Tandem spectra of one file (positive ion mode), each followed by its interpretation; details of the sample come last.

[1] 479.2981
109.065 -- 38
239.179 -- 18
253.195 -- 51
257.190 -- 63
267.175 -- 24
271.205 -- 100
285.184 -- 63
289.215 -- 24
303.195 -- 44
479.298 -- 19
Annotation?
Ion C27H43O7+, likely [M+H]+ of C27H42O7; structure open. Likely class: Steroids and steroid derivatives. RT = 4.4 min.
Peak assignments: 109.065 = C7H9O+; 239.179 = C18H23+; 253.195 = C19H25+; 257.190 = C18H25O+; 271.205 = C19H27O+; 285.184 = C19H25O2+; 289.215 = C19H29O2+; 303.195 = C19H27O3+; 479.298 = C27H43O7+ precursor

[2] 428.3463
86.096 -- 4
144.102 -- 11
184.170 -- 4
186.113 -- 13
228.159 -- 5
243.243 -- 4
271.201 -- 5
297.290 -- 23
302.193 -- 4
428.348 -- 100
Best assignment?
Ion C23H46N3O4+, likely [M+H]+ of C23H45N3O4; structure open. RT = 4.4 min.
Peak assignments: 86.096 = C5H12N+; 144.102 = C7H14NO2+; 184.170 = C11H22NO+; 186.113 = C9H16NO3+; 228.159 = C12H22NO3+; 243.243 = C14H31N2O+; 271.201 = C14H27N2O3+; 297.290 = C18H37N2O+; 428.348 = C23H46N3O4+ precursor

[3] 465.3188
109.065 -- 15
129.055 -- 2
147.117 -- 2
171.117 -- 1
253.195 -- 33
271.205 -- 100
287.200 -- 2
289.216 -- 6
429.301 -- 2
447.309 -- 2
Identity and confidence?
The ion is C27H45O6+. RT = 4.4 min.
Peak assignments: 109.065 = C7H9O+; 253.195 = C19H25+; 271.205 = C19H27O+; 289.216 = C19H29O2+

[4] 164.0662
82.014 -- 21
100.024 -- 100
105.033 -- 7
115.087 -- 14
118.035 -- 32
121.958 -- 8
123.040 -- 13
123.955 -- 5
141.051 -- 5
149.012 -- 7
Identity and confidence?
Unassigned. RT = 4.4 min

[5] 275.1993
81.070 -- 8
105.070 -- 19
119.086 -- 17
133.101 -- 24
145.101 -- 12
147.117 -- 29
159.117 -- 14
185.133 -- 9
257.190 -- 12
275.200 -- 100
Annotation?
The ion is C18H27O2+. Likely class: Fatty Acyls. RT = 4.4 min.
Peak assignments: 81.070 = C6H9+; 105.070 = C8H9+; 119.086 = C9H11+; 133.101 = C10H13+; 145.101 = C11H13+; 147.117 = C11H15+; 159.117 = C12H15+; 185.133 = C14H17+ loss of C4H10O2; 257.190 = C18H25O+ loss of H2O; 275.200 = C18H27O2+ precursor

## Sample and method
Species: Equus quagga boehmi
Mass spectrometer: Q Exactive
Study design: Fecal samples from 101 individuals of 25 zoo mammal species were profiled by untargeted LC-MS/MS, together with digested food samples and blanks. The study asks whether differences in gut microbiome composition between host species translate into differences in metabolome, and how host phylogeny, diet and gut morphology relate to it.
Extract: 50% methanol
Method: LC-MS/MS, Q Exactive, DDA
Material: feces
Data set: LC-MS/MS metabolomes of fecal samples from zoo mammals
Keywords: Feces
